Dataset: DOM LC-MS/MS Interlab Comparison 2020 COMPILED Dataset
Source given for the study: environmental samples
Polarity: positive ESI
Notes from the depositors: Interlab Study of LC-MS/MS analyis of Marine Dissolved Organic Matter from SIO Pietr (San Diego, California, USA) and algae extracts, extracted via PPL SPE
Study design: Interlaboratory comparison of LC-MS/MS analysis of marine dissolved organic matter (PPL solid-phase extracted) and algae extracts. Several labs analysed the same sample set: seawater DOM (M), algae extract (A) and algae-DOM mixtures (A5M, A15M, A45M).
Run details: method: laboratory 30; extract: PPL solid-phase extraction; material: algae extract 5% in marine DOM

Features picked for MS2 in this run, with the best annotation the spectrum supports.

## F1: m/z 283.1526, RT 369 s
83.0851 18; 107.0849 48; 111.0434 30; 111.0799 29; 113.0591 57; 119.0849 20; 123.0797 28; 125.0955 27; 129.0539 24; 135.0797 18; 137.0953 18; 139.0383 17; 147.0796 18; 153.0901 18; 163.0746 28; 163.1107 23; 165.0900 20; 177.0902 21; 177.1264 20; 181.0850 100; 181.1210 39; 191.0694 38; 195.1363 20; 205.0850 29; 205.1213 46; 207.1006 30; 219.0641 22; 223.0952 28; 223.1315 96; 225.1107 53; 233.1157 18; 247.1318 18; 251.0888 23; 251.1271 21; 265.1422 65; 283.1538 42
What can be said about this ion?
Ion formula C15H23O5+; adduct and structure open.
Peak assignments: 83.0851 = C6H11+; 107.0849 = C8H11+; 111.0434 = C6H7O2+; 111.0799 = C7H11O+; 113.0591 = C6H9O2+; 119.0849 = C9H11+; 123.0797 = C8H11O+; 125.0955 = C8H13O+; 129.0539 = C6H9O3+; 135.0797 = C9H11O+; 137.0953 = C9H13O+; 139.0383 = C7H7O3+; 147.0796 = C10H11O+; 153.0901 = C9H13O2+; 163.0746 = C10H11O2+; 163.1107 = C11H15O+; 165.0900 = C10H13O2+; 177.0902 = C11H13O2+; 177.1264 = C12H17O+; 181.0850 = C10H13O3+; 181.1210 = C11H17O2+; 195.1363 = C12H19O2+ loss of C3H4O3; 205.0850 = C12H13O3+ loss of C3H10O2; 205.1213 = C13H17O2+ loss of C2H6O3; 207.1006 = C12H15O3+ loss of C3H8O2; 223.0952 = C12H15O4+ loss of C3H8O; 223.1315 = C13H19O3+ loss of C2H4O2; 225.1107 = C12H17O4+ loss of C3H6O; 233.1157 = C14H17O3+ loss of CH6O2; 247.1318 = C15H19O3+ loss of 2 H2O; 251.1271 = C14H19O4+ loss of CH4O; 265.1422 = C15H21O4+ loss of H2O; 283.1538 = C15H23O5+ (precursor)

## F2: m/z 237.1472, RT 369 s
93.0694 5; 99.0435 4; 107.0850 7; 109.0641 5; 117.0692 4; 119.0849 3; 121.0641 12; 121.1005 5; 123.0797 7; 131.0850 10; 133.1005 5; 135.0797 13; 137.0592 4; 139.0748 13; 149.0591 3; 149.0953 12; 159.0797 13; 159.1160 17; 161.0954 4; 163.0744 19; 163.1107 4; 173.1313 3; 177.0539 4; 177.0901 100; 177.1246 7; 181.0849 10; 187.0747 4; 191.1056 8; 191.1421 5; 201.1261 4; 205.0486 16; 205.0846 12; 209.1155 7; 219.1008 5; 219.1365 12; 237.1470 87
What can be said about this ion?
C14H21O3+; most likely C14H20O3 as [M+H]+. No structure assigned.
Peak assignments: 93.0694 = C7H9+; 107.0850 = C8H11+; 109.0641 = C7H9O+; 121.0641 = C8H9O+; 121.1005 = C9H13+; 123.0797 = C8H11O+; 131.0850 = C10H11+; 133.1005 = C10H13+; 135.0797 = C9H11O+; 139.0748 = C8H11O2+ loss of C6H10O; 149.0953 = C10H13O+ loss of C4H8O2; 159.0797 = C11H11O+ loss of C3H10O2; 159.1160 = C12H15+ loss of C2H6O3; 163.0744 = C10H11O2+ loss of C4H10O; 177.0901 = C11H13O2+ loss of C3H8O; 181.0849 = C10H13O3+ loss of C4H8; 191.1056 = C12H15O2+ loss of C2H6O; 191.1421 = C13H19O+ loss of CH2O2; 201.1261 = C14H17O+ loss of 2 H2O; 209.1155 = C12H17O3+ loss of C2H4; 219.1365 = C14H19O2+ loss of H2O; 237.1470 = C14H21O3+ (precursor)

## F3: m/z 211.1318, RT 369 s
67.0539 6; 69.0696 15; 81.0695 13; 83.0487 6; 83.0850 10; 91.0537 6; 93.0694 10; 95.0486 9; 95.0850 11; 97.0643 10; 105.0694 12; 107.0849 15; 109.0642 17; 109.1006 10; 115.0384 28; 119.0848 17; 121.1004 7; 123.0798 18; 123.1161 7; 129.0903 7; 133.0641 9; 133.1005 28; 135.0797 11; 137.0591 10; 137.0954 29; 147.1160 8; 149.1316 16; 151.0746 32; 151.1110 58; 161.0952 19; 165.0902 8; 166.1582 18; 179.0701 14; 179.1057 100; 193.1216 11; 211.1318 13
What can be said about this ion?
Level 3: related to the [M+H]+ ion of Methyl jasmonate, CCC=CCC1C(=O)CCC1CC(=O)OC, with -CH2 (-14.0157 Da). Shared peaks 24, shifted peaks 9. So [M+H]+ of C12H18O3. Reads as one CH2 fewer (demethylated form or lower homolog). Treat the relationship as a lead only.
Peak assignments: 67.0539 = C5H7+; 69.0696 = C5H9+; 81.0695 = C6H9+; 83.0487 = C5H7O+; 83.0850 = C6H11+; 91.0537 = C7H7+; 93.0694 = C7H9+; 95.0486 = C6H7O+; 95.0850 = C7H11+; 97.0643 = C6H9O+; 105.0694 = C8H9+; 107.0849 = C8H11+; 109.0642 = C7H9O+; 109.1006 = C8H13+; 119.0848 = C9H11+ loss of C3H8O3; 121.1004 = C9H13+ loss of C3H6O3; 123.0798 = C8H11O+ loss of C4H8O2; 123.1161 = C9H15+ loss of C3H4O3; 133.1005 = C10H13+ loss of C2H6O3; 135.0797 = C9H11O+ loss of C3H8O2; 137.0591 = C8H9O2+ loss of C4H10O; 137.0954 = C9H13O+ loss of C3H6O2; 147.1160 = C11H15+ loss of CH2O2 + H2O; 149.1316 = C11H17+ loss of CH2O3; 151.0746 = C9H11O2+ loss of C3H8O; 151.1110 = C10H15O+ loss of C2H4O2; 161.0952 = C11H13O+ loss of CH6O2; 165.0902 = C10H13O2+ loss of C2H6O; 179.1057 = C11H15O2+ loss of CH4O; 193.1216 = C12H17O2+ loss of H2O; 211.1318 = C12H19O3+ (precursor)

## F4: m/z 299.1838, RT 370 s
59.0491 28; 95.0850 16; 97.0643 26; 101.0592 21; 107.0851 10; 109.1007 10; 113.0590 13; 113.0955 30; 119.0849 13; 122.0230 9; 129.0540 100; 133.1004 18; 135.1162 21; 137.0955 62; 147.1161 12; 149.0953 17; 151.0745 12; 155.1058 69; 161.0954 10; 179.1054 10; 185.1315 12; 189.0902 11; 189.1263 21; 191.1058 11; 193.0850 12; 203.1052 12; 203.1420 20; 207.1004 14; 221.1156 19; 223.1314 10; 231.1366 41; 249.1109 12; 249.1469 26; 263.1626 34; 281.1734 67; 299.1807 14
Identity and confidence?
Ion formula C16H27O5+; adduct and structure open.
Peak assignments: 59.0491 = C3H7O+; 95.0850 = C7H11+; 97.0643 = C6H9O+; 101.0592 = C5H9O2+; 107.0851 = C8H11+; 109.1007 = C8H13+; 113.0590 = C6H9O2+; 113.0955 = C7H13O+; 119.0849 = C9H11+; 129.0540 = C6H9O3+; 133.1004 = C10H13+; 135.1162 = C10H15+; 137.0955 = C9H13O+; 147.1161 = C11H15+; 149.0953 = C10H13O+; 151.0745 = C9H11O2+; 155.1058 = C9H15O2+; 161.0954 = C11H13O+; 179.1054 = C11H15O2+; 185.1315 = C14H17+; 189.1263 = C13H17O+; 203.1052 = C13H15O2+ loss of C3H12O3; 203.1420 = C14H19O+ loss of C2H8O4; 221.1156 = C13H17O3+ loss of C3H10O2; 223.1314 = C13H19O3+ loss of C3H8O2; 231.1366 = C15H19O2+ loss of CH8O3; 249.1469 = C15H21O3+ loss of CH6O2; 263.1626 = C16H23O3+ loss of 2 H2O; 281.1734 = C16H25O4+ loss of H2O; 299.1807 = C16H27O5+ (precursor)

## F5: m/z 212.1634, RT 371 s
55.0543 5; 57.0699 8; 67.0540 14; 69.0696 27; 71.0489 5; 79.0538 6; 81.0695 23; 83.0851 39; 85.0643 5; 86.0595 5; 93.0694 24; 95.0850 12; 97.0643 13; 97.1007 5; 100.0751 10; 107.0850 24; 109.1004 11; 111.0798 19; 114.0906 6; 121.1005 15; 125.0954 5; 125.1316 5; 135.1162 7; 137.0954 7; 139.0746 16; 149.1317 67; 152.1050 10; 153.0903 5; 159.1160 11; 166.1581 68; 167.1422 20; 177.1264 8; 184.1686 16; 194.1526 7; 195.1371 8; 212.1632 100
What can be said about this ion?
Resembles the [M+H-H2O]+ spectrum of Dodecanedioic acid (O=C(O)CCCCCCCCCCC(=O)O, m/z 213.1485); the precursor differs by +HN -O. 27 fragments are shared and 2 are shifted. Ion formula C12H22NO2+. The formula is firmer than the structure.
Peak assignments: 55.0543 = C4H7+; 57.0699 = C4H9+; 67.0540 = C5H7+; 69.0696 = C5H9+; 71.0489 = C4H7O+; 79.0538 = C6H7+; 81.0695 = C6H9+; 83.0851 = C6H11+; 85.0643 = C5H9O+; 93.0694 = C7H9+; 95.0850 = C7H11+; 97.0643 = C6H9O+; 97.1007 = C7H13+; 107.0850 = C8H11+; 109.1004 = C8H13+; 111.0798 = C7H11O+; 114.0906 = C6H12NO+ loss of C6H10O; 121.1005 = C9H13+ loss of C3H9NO2; 125.0954 = C8H13O+ loss of C4H9NO; 125.1316 = C9H17+ loss of C3H5NO2; 135.1162 = C10H15+ loss of C2H7NO2; 149.1317 = C11H17+ loss of CH5NO2; 159.1160 = C12H15+ loss of 2 H2O + NH3; 166.1581 = C11H20N+ loss of CH2O2; 167.1422 = C11H19O+ loss of CH3NO; 212.1632 = C12H22NO2+ (precursor)

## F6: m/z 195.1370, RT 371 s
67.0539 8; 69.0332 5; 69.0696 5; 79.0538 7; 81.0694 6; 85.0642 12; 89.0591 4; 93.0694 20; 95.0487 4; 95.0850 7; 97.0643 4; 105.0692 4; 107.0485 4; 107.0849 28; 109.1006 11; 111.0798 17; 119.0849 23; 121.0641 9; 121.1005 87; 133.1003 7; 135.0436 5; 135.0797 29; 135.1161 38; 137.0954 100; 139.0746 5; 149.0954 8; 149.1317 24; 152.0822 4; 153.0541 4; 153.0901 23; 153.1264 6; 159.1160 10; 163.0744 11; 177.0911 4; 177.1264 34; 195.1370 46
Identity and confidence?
Ion formula C12H19O2+; adduct and structure open. May be an in-source fragment of F1.
Peak assignments: 67.0539 = C5H7+; 69.0332 = C4H5O+; 69.0696 = C5H9+; 79.0538 = C6H7+; 81.0694 = C6H9+; 85.0642 = C5H9O+; 93.0694 = C7H9+; 95.0850 = C7H11+; 97.0643 = C6H9O+ loss of C6H10O; 107.0849 = C8H11+ loss of C4H8O2; 109.1006 = C8H13+ loss of C4H6O2; 111.0798 = C7H11O+ loss of C5H8O; 119.0849 = C9H11+ loss of C3H8O2; 121.0641 = C8H9O+ loss of C4H10O; 121.1005 = C9H13+ loss of C3H6O2; 133.1003 = C10H13+ loss of C2H6O2; 135.0797 = C9H11O+ loss of C3H8O; 135.1161 = C10H15+ loss of C2H4O2; 137.0954 = C9H13O+ loss of C3H6O; 139.0746 = C8H11O2+ loss of C4H8; 149.0954 = C10H13O+ loss of C2H6O; 149.1317 = C11H17+ loss of CH2O2; 153.0901 = C9H13O2+ loss of C3H6; 153.1264 = C10H17O+ loss of C2H2O; 159.1160 = C12H15+ loss of 2 H2O; 177.1264 = C12H17O+ loss of H2O; 195.1370 = C12H19O2+ (precursor)

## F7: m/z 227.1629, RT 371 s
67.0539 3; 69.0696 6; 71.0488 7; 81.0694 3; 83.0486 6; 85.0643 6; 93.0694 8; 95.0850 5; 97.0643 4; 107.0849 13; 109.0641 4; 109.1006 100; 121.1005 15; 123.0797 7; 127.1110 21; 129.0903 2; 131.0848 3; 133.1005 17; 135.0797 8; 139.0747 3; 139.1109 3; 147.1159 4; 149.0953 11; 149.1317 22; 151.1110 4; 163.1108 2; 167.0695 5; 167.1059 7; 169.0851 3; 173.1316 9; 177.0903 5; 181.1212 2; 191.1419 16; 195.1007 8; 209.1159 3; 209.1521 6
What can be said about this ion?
C13H23O3+; most likely C13H22O3 as [M+H]+. No structure assigned.
Peak assignments: 69.0696 = C5H9+; 71.0488 = C4H7O+; 83.0486 = C5H7O+; 85.0643 = C5H9O+; 93.0694 = C7H9+; 95.0850 = C7H11+; 97.0643 = C6H9O+; 107.0849 = C8H11+; 109.1006 = C8H13+; 121.1005 = C9H13+; 123.0797 = C8H11O+; 127.1110 = C8H15O+; 133.1005 = C10H13+ loss of C3H10O3; 149.0953 = C10H13O+ loss of C3H10O2; 149.1317 = C11H17+ loss of C2H6O3; 151.1110 = C10H15O+ loss of C3H8O2; 167.1059 = C10H15O2+ loss of C3H8O; 173.1316 = C13H17+ loss of 3 H2O; 191.1419 = C13H19O+ loss of 2 H2O; 209.1521 = C13H21O2+ loss of H2O

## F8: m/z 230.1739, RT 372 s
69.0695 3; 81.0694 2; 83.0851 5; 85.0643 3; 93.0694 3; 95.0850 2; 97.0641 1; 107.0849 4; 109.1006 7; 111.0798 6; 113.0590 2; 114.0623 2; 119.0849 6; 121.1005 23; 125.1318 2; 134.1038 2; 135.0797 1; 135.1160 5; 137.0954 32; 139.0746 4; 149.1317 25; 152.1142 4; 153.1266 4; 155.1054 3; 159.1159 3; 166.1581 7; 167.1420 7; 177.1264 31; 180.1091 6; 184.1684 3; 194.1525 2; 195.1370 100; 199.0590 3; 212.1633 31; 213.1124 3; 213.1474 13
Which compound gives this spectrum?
Ion formula C12H24NO3+; adduct and structure open. Likely class: Lactones.
Peak assignments: 83.0851 = C6H11+; 109.1006 = C8H13+; 111.0798 = C7H11O+; 119.0849 = C9H11+; 121.1005 = C9H13+; 135.1160 = C10H15+ loss of C2H9NO3; 137.0954 = C9H13O+ loss of C3H11NO2; 149.1317 = C11H17+ loss of CH7NO3; 153.1266 = C10H17O+ loss of C2H7NO2; 166.1581 = C11H20N+ loss of CH2O2 + H2O; 167.1420 = C11H19O+ loss of CH5NO2; 177.1264 = C12H17O+ loss of 2 H2O + NH3; 195.1370 = C12H19O2+ loss of H2O + NH3; 212.1633 = C12H22NO2+ loss of H2O; 213.1474 = C12H21O3+ loss of NH3

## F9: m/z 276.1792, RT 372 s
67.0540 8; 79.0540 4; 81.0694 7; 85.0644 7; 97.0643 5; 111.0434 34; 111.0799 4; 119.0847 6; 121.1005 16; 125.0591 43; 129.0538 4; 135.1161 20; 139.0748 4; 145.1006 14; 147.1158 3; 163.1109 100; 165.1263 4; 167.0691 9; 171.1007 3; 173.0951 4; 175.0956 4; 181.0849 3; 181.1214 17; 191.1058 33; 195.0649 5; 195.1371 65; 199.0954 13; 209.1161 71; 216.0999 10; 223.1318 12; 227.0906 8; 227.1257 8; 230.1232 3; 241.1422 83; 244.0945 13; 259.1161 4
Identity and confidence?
C13H26NO5+; most likely C13H22O5 as [M+NH4]+. No structure assigned.
Peak assignments: 67.0540 = C5H7+; 81.0694 = C6H9+; 85.0644 = C5H9O+; 97.0643 = C6H9O+; 111.0434 = C6H7O2+; 111.0799 = C7H11O+; 119.0847 = C9H11+; 121.1005 = C9H13+; 125.0591 = C7H9O2+; 135.1161 = C10H15+; 145.1006 = C11H13+; 163.1109 = C11H15O+; 165.1263 = C11H17O+; 181.1214 = C11H17O2+ loss of C2H9NO3; 191.1058 = C12H15O2+ loss of CH11NO3; 195.1371 = C12H19O2+ loss of CH7NO3; 199.0954 = C10H15O4+ loss of C3H11NO; 209.1161 = C12H17O3+ loss of CH9NO2; 223.1318 = C13H19O3+ loss of 2 H2O + NH3; 227.1257 = C12H19O4+ loss of CH7NO; 241.1422 = C13H21O4+ loss of H2O + NH3

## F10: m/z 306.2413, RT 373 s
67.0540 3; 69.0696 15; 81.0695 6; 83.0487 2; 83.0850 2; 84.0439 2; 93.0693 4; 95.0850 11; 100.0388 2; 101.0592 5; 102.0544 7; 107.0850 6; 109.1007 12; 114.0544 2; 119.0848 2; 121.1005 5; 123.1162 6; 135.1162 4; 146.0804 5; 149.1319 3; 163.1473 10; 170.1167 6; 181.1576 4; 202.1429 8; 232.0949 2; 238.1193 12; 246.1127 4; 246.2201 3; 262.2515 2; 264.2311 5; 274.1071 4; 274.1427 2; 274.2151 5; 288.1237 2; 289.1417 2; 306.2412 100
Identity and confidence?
Ion formula C19H32NO2+; adduct and structure open.
Peak assignments: 67.0540 = C5H7+; 69.0696 = C5H9+; 81.0695 = C6H9+; 83.0487 = C5H7O+; 83.0850 = C6H11+; 84.0439 = C4H6NO+; 93.0693 = C7H9+; 95.0850 = C7H11+; 100.0388 = C4H6NO2+; 101.0592 = C5H9O2+; 102.0544 = C4H8NO2+; 107.0850 = C8H11+; 109.1007 = C8H13+; 114.0544 = C5H8NO2+; 119.0848 = C9H11+; 121.1005 = C9H13+; 123.1162 = C9H15+; 135.1162 = C10H15+; 149.1319 = C11H17+; 163.1473 = C12H19+; 170.1167 = C9H16NO2+; 181.1576 = C12H21O+; 246.2201 = C17H28N+ loss of C2H4O2; 262.2515 = C18H32N+ loss of CO2; 264.2311 = C17H30NO+ loss of C2H2O; 274.2151 = C18H28NO+ loss of CH4O; 306.2412 = C19H32NO2+ (precursor)

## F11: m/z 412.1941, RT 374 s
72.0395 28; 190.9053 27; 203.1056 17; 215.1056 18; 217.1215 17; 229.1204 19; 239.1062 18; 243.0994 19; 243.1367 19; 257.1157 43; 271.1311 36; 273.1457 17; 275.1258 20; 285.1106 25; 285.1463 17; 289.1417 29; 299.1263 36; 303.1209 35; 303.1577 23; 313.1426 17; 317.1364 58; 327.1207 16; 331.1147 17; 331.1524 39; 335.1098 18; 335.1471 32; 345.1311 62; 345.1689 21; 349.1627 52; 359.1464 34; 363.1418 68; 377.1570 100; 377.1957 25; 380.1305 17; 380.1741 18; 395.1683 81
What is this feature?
C20H30NO8+; most likely C20H26O8 as [M+NH4]+. No structure assigned.
Peak assignments: 203.1056 = C13H15O2+; 215.1056 = C14H15O2+; 217.1215 = C14H17O2+; 229.1204 = C15H17O2+; 243.1367 = C16H19O2+; 271.1311 = C17H19O3+; 275.1258 = C16H19O4+; 285.1106 = C17H17O4+; 285.1463 = C18H21O3+; 289.1417 = C17H21O4+; 299.1263 = C18H19O4+; 303.1209 = C17H19O5+; 303.1577 = C18H23O4+; 313.1426 = C19H21O4+ loss of CH9NO4; 317.1364 = C18H21O5+ loss of C2H9NO3; 327.1207 = C19H19O5+ loss of CH11NO3; 331.1524 = C19H23O5+ loss of CH7NO3; 335.1098 = C17H19O7+ loss of C3H11NO; 335.1471 = C18H23O6+ loss of C2H7NO2; 345.1311 = C19H21O6+ loss of CH9NO2; 349.1627 = C19H25O6+ loss of CH5NO2; 359.1464 = C20H23O6+ loss of 2 H2O + NH3; 363.1418 = C19H23O7+ loss of CH7NO; 377.1570 = C20H25O7+ loss of H2O + NH3; 395.1683 = C20H27O8+ loss of NH3

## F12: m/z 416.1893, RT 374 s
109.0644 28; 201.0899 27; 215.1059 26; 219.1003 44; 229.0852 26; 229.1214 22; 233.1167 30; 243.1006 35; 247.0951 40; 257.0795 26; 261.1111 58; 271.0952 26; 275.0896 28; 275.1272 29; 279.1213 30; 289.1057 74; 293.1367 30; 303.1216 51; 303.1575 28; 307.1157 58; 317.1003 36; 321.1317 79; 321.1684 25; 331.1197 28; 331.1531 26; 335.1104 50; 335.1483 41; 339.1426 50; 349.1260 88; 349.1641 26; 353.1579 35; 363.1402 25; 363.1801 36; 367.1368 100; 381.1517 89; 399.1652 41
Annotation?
C19H30NO9+; most likely C19H26O9 as [M+NH4]+. No structure assigned.
Peak assignments: 109.0644 = C7H9O+; 201.0899 = C13H13O2+; 215.1059 = C14H15O2+; 219.1003 = C13H15O3+; 233.1167 = C14H17O3+; 271.0952 = C16H15O4+; 275.1272 = C16H19O4+; 279.1213 = C15H19O5+; 289.1057 = C16H17O5+; 293.1367 = C16H21O5+; 303.1216 = C17H19O5+; 303.1575 = C18H23O4+; 307.1157 = C16H19O6+; 317.1003 = C17H17O6+ loss of C2H13NO3; 321.1317 = C17H21O6+ loss of C2H9NO3; 321.1684 = C18H25O5+ loss of CH5NO4; 335.1104 = C17H19O7+ loss of C2H11NO2; 339.1426 = C17H23O7+ loss of C2H7NO2; 349.1260 = C18H21O7+ loss of CH9NO2; 353.1579 = C18H25O7+ loss of CH5NO2; 367.1368 = C18H23O8+ loss of CH7NO; 381.1517 = C19H25O8+ loss of H2O + NH3

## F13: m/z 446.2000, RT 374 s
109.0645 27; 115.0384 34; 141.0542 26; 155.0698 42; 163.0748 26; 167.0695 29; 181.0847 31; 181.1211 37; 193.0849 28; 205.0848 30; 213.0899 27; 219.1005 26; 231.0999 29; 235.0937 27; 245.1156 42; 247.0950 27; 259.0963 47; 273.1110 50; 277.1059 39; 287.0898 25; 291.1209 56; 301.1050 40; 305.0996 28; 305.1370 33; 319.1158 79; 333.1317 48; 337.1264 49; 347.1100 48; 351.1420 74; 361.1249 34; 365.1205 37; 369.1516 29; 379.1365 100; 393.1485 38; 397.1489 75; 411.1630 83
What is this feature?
C20H32NO10+; most likely C20H28O10 as [M+NH4]+. No structure assigned.
Peak assignments: 109.0645 = C7H9O+; 115.0384 = C5H7O3+; 141.0542 = C7H9O3+; 155.0698 = C8H11O3+; 163.0748 = C10H11O2+; 167.0695 = C9H11O3+; 181.0847 = C10H13O3+; 181.1211 = C11H17O2+; 193.0849 = C11H13O3+; 205.0848 = C12H13O3+; 213.0899 = C14H13O2+; 219.1005 = C13H15O3+; 231.0999 = C14H15O3+; 245.1156 = C15H17O3+; 301.1050 = C17H17O5+; 305.1370 = C17H21O5+; 319.1158 = C17H19O6+; 333.1317 = C18H21O6+; 337.1264 = C17H21O7+; 347.1100 = C18H19O7+ loss of C2H13NO3; 351.1420 = C18H23O7+ loss of C2H9NO3; 365.1205 = C18H21O8+ loss of C2H11NO2; 369.1516 = C18H25O8+ loss of C2H7NO2; 379.1365 = C19H23O8+ loss of CH9NO2; 411.1630 = C20H27O9+ loss of H2O + NH3

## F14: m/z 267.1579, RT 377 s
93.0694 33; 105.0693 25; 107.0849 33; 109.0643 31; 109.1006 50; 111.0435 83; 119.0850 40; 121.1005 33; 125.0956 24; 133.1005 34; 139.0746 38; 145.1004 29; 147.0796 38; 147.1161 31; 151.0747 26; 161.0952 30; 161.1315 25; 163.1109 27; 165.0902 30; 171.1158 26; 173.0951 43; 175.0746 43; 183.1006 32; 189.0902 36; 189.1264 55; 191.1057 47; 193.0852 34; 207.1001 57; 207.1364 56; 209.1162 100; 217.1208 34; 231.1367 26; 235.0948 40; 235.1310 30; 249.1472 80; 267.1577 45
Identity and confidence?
Ion formula C15H23O4+; adduct and structure open.
Peak assignments: 93.0694 = C7H9+; 105.0693 = C8H9+; 107.0849 = C8H11+; 109.0643 = C7H9O+; 109.1006 = C8H13+; 111.0435 = C6H7O2+; 119.0850 = C9H11+; 121.1005 = C9H13+; 125.0956 = C8H13O+; 133.1005 = C10H13+; 139.0746 = C8H11O2+; 145.1004 = C11H13+; 147.0796 = C10H11O+; 147.1161 = C11H15+; 151.0747 = C9H11O2+; 161.0952 = C11H13O+; 161.1315 = C12H17+; 163.1109 = C11H15O+; 165.0902 = C10H13O2+; 171.1158 = C13H15+ loss of C2H8O4; 173.0951 = C12H13O+ loss of C3H10O3; 183.1006 = C10H15O3+ loss of C5H8O; 189.0902 = C12H13O2+ loss of C3H10O2; 189.1264 = C13H17O+ loss of C2H6O3; 191.1057 = C12H15O2+ loss of C3H8O2; 193.0852 = C11H13O3+ loss of C4H10O; 207.1001 = C12H15O3+ loss of C3H8O; 207.1364 = C13H19O2+ loss of C2H4O2; 209.1162 = C12H17O3+ loss of C3H6O; 217.1208 = C14H17O2+ loss of CH6O2; 231.1367 = C15H19O2+ loss of 2 H2O; 235.1310 = C14H19O3+ loss of CH4O; 249.1472 = C15H21O3+ loss of H2O; 267.1577 = C15H23O4+ (precursor)

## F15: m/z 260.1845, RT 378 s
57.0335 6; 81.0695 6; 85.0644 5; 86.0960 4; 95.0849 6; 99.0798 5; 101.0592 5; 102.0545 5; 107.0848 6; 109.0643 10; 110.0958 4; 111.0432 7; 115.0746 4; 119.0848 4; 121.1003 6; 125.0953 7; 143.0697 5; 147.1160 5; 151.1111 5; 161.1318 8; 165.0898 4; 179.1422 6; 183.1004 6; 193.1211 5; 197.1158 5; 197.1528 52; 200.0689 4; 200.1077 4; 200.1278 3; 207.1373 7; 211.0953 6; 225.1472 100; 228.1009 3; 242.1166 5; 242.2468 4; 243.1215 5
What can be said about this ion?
C13H26NO4+; most likely C13H22O4 as [M+NH4]+. No structure assigned.
Peak assignments: 57.0335 = C3H5O+; 81.0695 = C6H9+; 85.0644 = C5H9O+; 95.0849 = C7H11+; 99.0798 = C6H11O+; 101.0592 = C5H9O2+; 107.0848 = C8H11+; 109.0643 = C7H9O+; 111.0432 = C6H7O2+; 121.1003 = C9H13+; 125.0953 = C8H13O+; 143.0697 = C7H11O3+; 147.1160 = C11H15+; 151.1111 = C10H15O+; 161.1318 = C12H17+ loss of CH9NO4; 165.0898 = C10H13O2+ loss of C3H13NO2; 179.1422 = C12H19O+ loss of CH7NO3; 183.1004 = C10H15O3+ loss of C3H11NO; 193.1211 = C12H17O2+ loss of CH9NO2; 197.1158 = C11H17O3+ loss of C2H9NO; 197.1528 = C12H21O2+ loss of CH5NO2; 207.1373 = C13H19O2+ loss of 2 H2O + NH3; 225.1472 = C13H21O3+ loss of H2O + NH3

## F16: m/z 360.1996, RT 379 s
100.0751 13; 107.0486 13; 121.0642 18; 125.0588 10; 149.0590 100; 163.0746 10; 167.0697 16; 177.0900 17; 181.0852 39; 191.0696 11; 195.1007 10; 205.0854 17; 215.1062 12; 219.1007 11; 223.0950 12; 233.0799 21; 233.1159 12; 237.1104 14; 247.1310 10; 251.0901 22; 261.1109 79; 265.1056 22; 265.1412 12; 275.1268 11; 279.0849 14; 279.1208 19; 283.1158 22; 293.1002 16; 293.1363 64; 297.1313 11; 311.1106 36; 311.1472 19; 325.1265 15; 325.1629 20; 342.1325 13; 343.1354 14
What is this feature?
C17H30NO7+; most likely C17H26O7 as [M+NH4]+. No structure assigned.
Peak assignments: 107.0486 = C7H7O+; 121.0642 = C8H9O+; 125.0588 = C7H9O2+; 149.0590 = C9H9O2+; 163.0746 = C10H11O2+; 167.0697 = C9H11O3+; 177.0900 = C11H13O2+; 181.0852 = C10H13O3+; 191.0696 = C11H11O3+; 195.1007 = C11H15O3+; 215.1062 = C14H15O2+; 233.1159 = C14H17O3+; 247.1310 = C15H19O3+; 261.1109 = C15H17O4+ loss of C2H13NO3; 265.1056 = C14H17O5+ loss of C3H13NO2; 265.1412 = C15H21O4+ loss of C2H9NO3; 275.1268 = C16H19O4+ loss of CH11NO3; 279.1208 = C15H19O5+ loss of C2H11NO2; 283.1158 = C14H19O6+ loss of C3H11NO; 293.1363 = C16H21O5+ loss of CH9NO2; 297.1313 = C15H21O6+ loss of C2H9NO; 311.1472 = C16H23O6+ loss of CH7NO; 325.1629 = C17H25O6+ loss of H2O + NH3

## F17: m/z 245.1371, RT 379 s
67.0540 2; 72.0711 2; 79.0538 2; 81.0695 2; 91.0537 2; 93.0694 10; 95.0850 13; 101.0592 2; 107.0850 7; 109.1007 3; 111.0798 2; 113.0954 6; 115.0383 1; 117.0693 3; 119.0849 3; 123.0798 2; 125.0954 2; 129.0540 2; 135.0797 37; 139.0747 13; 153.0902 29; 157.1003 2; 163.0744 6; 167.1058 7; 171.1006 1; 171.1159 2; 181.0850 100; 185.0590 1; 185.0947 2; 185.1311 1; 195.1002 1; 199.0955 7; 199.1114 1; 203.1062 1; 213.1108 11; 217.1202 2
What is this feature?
C12H21O5+; most likely C12H20O5 as [M+H]+. No structure assigned.
Peak assignments: 93.0694 = C7H9+; 95.0850 = C7H11+; 107.0850 = C8H11+; 113.0954 = C7H13O+; 135.0797 = C9H11O+; 139.0747 = C8H11O2+; 153.0902 = C9H13O2+ loss of C3H8O3; 163.0744 = C10H11O2+ loss of C2H10O3; 167.1058 = C10H15O2+ loss of C2H6O3; 181.0850 = C10H13O3+ loss of C2H8O2; 199.0955 = C10H15O4+ loss of C2H6O; 213.1108 = C11H17O4+ loss of CH4O

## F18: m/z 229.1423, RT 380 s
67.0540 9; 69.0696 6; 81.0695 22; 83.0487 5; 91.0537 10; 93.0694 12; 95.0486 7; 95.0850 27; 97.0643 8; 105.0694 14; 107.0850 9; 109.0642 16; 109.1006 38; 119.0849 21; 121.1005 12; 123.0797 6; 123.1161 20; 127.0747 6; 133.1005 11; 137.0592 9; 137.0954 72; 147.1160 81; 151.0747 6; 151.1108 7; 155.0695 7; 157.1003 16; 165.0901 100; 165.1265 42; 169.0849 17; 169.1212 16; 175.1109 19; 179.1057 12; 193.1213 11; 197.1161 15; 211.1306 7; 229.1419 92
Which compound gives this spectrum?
C12H21O4+; most likely C12H20O4 as [M+H]+. No structure assigned.
Peak assignments: 67.0540 = C5H7+; 69.0696 = C5H9+; 81.0695 = C6H9+; 83.0487 = C5H7O+; 91.0537 = C7H7+; 93.0694 = C7H9+; 95.0486 = C6H7O+; 95.0850 = C7H11+; 97.0643 = C6H9O+; 105.0694 = C8H9+; 107.0850 = C8H11+; 109.0642 = C7H9O+; 109.1006 = C8H13+; 119.0849 = C9H11+; 121.1005 = C9H13+; 123.0797 = C8H11O+; 123.1161 = C9H15+; 127.0747 = C7H11O2+; 133.1005 = C10H13+ loss of C2H8O4; 137.0954 = C9H13O+ loss of C3H8O3; 147.1160 = C11H15+ loss of CH6O4; 151.0747 = C9H11O2+ loss of C3H10O2; 151.1108 = C10H15O+ loss of C2H6O3; 155.0695 = C8H11O3+ loss of C4H10O; 157.1003 = C12H13+ loss of H8O4; 165.0901 = C10H13O2+ loss of C2H8O2; 165.1265 = C11H17O+ loss of CH2O2 + H2O; 169.0849 = C9H13O3+ loss of C3H8O; 169.1212 = C10H17O2+ loss of C2H4O2; 175.1109 = C12H15O+ loss of 3 H2O; 179.1057 = C11H15O2+ loss of CH6O2; 193.1213 = C12H17O2+ loss of 2 H2O; 197.1161 = C11H17O3+ loss of CH4O; 229.1419 = C12H21O4+ (precursor)
